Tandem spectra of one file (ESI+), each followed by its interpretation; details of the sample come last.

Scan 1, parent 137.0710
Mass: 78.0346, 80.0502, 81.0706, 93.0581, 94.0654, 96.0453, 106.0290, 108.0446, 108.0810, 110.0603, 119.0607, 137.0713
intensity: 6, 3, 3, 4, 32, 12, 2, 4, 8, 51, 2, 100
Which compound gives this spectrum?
The precursor loses CHN (hydrogen cyanide) to 110.0603, CHNO (isocyanic acid) to 94.0654. Formula C7H9N2O, ion [M]+. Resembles 1-Methylnicotinamide (C[n+]1cccc(C(N)=O)c1) but not peak for peak; possibly an isomer. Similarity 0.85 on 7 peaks. Retention time: 0.7 min.

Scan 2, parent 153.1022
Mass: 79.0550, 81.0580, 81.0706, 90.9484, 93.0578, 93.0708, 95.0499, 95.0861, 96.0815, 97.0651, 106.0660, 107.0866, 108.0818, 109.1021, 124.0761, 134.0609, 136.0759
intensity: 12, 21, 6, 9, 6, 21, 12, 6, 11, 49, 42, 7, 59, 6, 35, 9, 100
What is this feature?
Ion formula C8H13N2O+; adduct and structure open. Confidence 0.96. Retention time: 0.8 min.

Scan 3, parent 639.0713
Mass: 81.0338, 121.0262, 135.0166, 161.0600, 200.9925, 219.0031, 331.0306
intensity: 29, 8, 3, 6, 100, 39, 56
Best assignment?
Unknown. Retention time: 1.6 min.

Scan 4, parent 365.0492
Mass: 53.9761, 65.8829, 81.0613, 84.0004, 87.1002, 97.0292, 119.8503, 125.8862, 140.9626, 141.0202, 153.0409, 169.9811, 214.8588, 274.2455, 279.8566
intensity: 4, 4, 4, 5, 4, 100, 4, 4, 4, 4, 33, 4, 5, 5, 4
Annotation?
Peaks explained: 153.0409 C5H5N4O2+, 97.0292 C5H5O2+. [M+H]+ of C10H13N4O9P: Xanthosine 5'-monophosphate, O=c1[nH]c(=O)c2ncn(C3OC(COP(=O)(O)O)C(O)C3O)c2[nH]1, or an isomer much like it. Confidence 0.95. Retention time: 3.0 min.
Ranked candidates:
Xanthosine 5'-monophosphate, O=c1[nH]c(=O)c2ncn(C3OC(COP(=O)(O)O)C(O)C3O)c2[nH]1 as [M+H]+, p=0.43
O=c1[nH]c(=O)c2ncn(C3OC(CO)C(O)C3OP(=O)(O)O)c2[nH]1 as [M+H]+, p=0.06
O=c1[nH]c(=O)c2ncn(C3OC(CO[P+](O)(O)O)C(O)C3O)c2[nH]1 as [M]+, p=0.04
not listed, p=0.47

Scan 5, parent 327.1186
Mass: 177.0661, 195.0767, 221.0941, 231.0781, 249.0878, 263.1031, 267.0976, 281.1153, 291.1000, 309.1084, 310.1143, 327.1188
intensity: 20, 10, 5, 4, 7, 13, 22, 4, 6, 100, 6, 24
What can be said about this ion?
Ion C14H19N2O7+, likely [M+H]+ of C14H18N2O7; structure open. Confidence 0.92. Retention time: 4.0 min.
Ranked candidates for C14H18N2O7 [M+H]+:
O=C(O)CCCC(=O)NC(CO)C(O)c1ccc([N+](=O)[O-])cc1, p=0.20
Humilixanthin, O=C(O)C1=CC(=CC=NC(CCCO)C(=O)O)CC(C(=O)O)N1, p=0.14
not listed, p=0.66

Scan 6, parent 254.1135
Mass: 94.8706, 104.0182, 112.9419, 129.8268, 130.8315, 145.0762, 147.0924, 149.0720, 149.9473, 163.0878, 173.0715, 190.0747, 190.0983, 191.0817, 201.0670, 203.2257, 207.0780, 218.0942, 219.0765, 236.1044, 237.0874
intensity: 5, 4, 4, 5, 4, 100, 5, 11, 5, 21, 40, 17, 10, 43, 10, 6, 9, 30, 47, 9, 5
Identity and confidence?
Assigned ions: 219.0765 C11H11N2O3+, 191.0817 C10H11N2O2+, 173.0715 C10H9N2O+, 145.0762 C9H9N2+. Ion C11H16N3O4+, likely [M+H]+ of C11H15N3O4; structure open. Confidence 0.78. Retention time: 4.1 min.

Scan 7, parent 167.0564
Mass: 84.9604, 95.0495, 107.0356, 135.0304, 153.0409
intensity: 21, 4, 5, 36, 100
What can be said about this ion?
Ion C6H7N4O2+, likely [M+H]+ of C6H6N4O2; structure open. Confidence 0.92. Retention time: 4.1 min.
Ranked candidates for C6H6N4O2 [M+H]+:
methyl 2-amino-4-cyano-1H-imidazole-5-carboxylate, COC(=O)c1[nH]c(N)nc1C#N, p=0.15
methyl 6H-imidazo[1,2-b][1,2,4]triazole-5-carboxylate, COC(=O)C1=Nc2ncnn2C1, p=0.03
not listed, p=0.82

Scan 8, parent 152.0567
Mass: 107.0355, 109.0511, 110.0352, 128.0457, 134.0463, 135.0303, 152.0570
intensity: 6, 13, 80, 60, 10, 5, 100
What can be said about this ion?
Ion formula C5H6N5O+; adduct and structure open. Confidence 1.00. Retention time: 4.2 min.

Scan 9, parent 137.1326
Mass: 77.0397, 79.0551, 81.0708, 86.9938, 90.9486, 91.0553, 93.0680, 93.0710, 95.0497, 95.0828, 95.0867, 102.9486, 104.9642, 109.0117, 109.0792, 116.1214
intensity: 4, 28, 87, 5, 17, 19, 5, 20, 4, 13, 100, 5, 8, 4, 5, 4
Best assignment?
Main product ions: 95.0867 C7H11+, 93.0710 C7H9+, 81.0708 C6H9+, 79.0551 C6H7+. Ion formula C10H17+; adduct and structure open. Confidence 1.00. Retention time: 4.5 min.

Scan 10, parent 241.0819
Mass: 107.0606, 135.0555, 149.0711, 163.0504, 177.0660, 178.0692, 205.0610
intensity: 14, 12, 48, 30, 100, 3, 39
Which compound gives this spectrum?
Assigned ions: 205.0610 C10H9N2O3+, 177.0660 C9H9N2O2+, 163.0504 C8H7N2O2+, 149.0711 C8H9N2O+. Ion C10H13N2O5+, likely [M+H]+ of C10H12N2O5; structure open. Confidence 0.94. Retention time: 5.3 min.

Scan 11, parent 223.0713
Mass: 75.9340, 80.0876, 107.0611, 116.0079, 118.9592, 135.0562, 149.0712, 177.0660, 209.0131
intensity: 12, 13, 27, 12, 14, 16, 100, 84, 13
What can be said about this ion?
Ion C10H11N2O4+, likely [M+H]+ of C10H10N2O4; structure open. Confidence 0.95. Retention time: 5.4 min.

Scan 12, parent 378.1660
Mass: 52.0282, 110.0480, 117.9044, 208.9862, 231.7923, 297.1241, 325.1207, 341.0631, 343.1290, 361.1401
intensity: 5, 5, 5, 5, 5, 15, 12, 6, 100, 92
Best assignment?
Fragments: 361.1401 C18H21N2O6+, 343.1290 C18H19N2O5+, 297.1241 C17H17N2O3+. Ion formula C18H24N3O6+; adduct and structure open. Confidence 0.92. Retention time: 5.8 min.
Ranked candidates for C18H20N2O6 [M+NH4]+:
CC12CCC3c4cc([N+](=O)[O-])c(O)c([N+](=O)[O-])c4CCC3C1CCC2=O, p=0.12
O=C1C2C3CCC(O3)C2C(=O)N1CCN1C(=O)C2C3CCC(O3)C2C1=O, p=0.03
not listed, p=0.85

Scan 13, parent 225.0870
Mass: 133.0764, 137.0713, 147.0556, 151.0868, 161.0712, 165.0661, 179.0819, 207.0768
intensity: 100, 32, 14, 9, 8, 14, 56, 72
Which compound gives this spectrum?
Ion C10H13N2O4+, likely [M+H]+ of C10H12N2O4; structure open. Confidence 0.94. Retention time: 6.2 min.
Ranked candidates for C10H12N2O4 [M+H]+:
3-[5-(2-carboxyethyl)pyrazin-2-yl]propanoic acid, O=C(O)CCc1cnc(CCC(=O)O)cn1, p=0.28
not listed, p=0.72

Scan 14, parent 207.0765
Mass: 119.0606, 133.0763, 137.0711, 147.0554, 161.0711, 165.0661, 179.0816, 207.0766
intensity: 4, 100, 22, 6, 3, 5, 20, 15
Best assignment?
Ion formula C10H11N2O3+; adduct and structure open. Confidence 0.99. Co-elutes with scan 13, which gives this ion as a fragment: possibly formed in the source. Retention time: 6.2 min.

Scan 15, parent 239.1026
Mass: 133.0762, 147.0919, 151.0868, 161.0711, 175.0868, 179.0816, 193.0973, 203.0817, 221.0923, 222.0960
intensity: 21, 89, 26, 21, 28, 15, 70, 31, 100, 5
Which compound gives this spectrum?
Ion C11H15N2O4+, likely [M+H]+ of C11H14N2O4; structure open. Confidence 0.98. Retention time: 7.0 min.
Ranked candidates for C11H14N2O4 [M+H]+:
3-[5-(2-carboxyethyl)-6-methylpyrazin-2-yl]propanoic acid, Cc1nc(CCC(=O)O)cnc1CCC(=O)O, p=0.21
O=C(O)CCCc1cnc(CCC(=O)O)cn1 (in silico), p=0.07
not listed, p=0.72

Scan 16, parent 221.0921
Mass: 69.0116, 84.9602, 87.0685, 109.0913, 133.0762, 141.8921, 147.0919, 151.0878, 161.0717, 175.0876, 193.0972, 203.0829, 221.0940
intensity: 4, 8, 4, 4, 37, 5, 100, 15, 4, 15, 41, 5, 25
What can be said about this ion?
Ion formula C11H13N2O3+; adduct and structure open. Confidence 0.99. Possibly an in-source product of scan 15. Retention time: 7.0 min.

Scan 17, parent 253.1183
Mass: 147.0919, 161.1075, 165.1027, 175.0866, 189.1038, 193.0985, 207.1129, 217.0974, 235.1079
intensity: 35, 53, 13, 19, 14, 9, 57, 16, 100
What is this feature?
Fragments: 235.1079 C12H15N2O3+, 207.1129 C11H15N2O2+, 161.1075 C10H13N2+. Ion C12H17N2O4+, likely [M+H]+ of C12H16N2O4; structure open. Confidence 0.99. Retention time: 7.9 min.
Ranked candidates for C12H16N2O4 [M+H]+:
3-ethyl-2,5-pyrazinedipropanoic acid, CCc1nc(CCC(=O)O)cnc1CCC(=O)O, p=0.43
Cc1nc(CCC(=O)O)c(C)nc1CCC(=O)O, p=0.11
O=C(O)CCCc1cnc(CCCC(=O)O)cn1 (in silico), p=0.03
not listed, p=0.43

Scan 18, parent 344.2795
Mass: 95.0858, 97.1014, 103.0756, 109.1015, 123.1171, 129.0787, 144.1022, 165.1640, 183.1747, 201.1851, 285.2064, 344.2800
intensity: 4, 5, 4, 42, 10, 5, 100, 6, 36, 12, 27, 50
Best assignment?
Ion formula C19H38NO4+; adduct and structure open. Class: Fatty Acyls. Confidence 0.99. Retention time: 9.4 min.

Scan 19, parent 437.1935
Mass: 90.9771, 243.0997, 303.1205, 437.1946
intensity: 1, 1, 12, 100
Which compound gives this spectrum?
Ion formula C24H30NaO6+; adduct and structure open. Confidence 0.94. Retention time: 9.9 min.
Ranked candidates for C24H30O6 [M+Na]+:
Dimethyldibenzylidene sorbitol, Cc1ccc(C2OC3COC(c4ccc(C)c(C)c4)OC3C(C(O)CO)O2)cc1C, p=0.09
CCc1ccc(C2OC3COC(c4ccc(CC)cc4)OC3C(C(O)CO)O2)cc1, p=0.05
Eplerenone, COC(=O)C1CC2=CC(=O)CCC2(C)C23OC2CC2(C)C(CCC24CCC(=O)O4)C13, p=0.04
Cc1ccc(C2OC3COC(c4ccc(C)cc4C)OC3C(C(O)CO)O2)c(C)c1, p=0.03
not listed, p=0.79

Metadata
MS platform: Thermo Fusion
Material: metabolite standards
Run type: standard
Project: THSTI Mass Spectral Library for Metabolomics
Tags: metabolomics, standards
